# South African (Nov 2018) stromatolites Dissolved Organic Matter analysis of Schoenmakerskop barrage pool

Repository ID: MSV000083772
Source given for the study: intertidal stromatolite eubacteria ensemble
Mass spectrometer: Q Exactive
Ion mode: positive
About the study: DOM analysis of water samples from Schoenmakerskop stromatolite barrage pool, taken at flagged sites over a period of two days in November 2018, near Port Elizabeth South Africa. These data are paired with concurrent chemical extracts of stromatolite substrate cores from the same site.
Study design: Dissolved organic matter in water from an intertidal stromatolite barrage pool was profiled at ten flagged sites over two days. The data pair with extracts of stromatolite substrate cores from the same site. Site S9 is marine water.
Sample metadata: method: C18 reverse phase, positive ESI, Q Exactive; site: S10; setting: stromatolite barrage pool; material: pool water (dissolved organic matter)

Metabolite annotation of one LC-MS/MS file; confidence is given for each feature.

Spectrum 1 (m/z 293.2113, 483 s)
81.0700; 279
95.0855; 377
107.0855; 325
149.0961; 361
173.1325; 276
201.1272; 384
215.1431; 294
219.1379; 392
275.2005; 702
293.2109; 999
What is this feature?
Fragment formulas: 275.2005 C18H27O2+, 219.1379 C14H19O2+. The ion is C18H29O3+. Confidence 1.00.

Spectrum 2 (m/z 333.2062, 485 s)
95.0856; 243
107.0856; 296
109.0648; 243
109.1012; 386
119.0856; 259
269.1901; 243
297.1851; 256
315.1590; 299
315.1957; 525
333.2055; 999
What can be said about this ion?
Fragments: 315.1957 C20H27O3+, 109.1012 C8H13+, 107.0856 C8H11+. The ion is C20H29O4+. Confidence 1.00.

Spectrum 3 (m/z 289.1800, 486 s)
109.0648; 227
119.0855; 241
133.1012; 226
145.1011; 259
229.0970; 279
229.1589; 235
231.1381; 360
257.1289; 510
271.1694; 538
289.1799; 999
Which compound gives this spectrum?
Fragment formulas: 271.1694 C18H23O2+, 231.1381 C15H19O2+, 229.1589 C16H21O+, 145.1011 C11H13+, 119.0855 C9H11+, 109.0648 C7H9O+. The ion is C18H25O3+. Confidence 0.99.

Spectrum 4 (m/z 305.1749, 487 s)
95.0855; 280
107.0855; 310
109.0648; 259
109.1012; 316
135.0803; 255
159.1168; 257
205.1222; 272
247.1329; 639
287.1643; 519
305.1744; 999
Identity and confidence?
Fragment formulas: 287.1643 C18H23O3+, 247.1329 C15H19O3+, 205.1222 C13H17O2+, 109.1012 C8H13+, 107.0855 C8H11+, 95.0855 C7H11+. The ion is C18H25O4+. Confidence 1.00.

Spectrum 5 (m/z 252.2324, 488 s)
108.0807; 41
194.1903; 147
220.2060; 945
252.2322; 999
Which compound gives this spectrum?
The ion is C16H30NO+. Confidence 0.99.
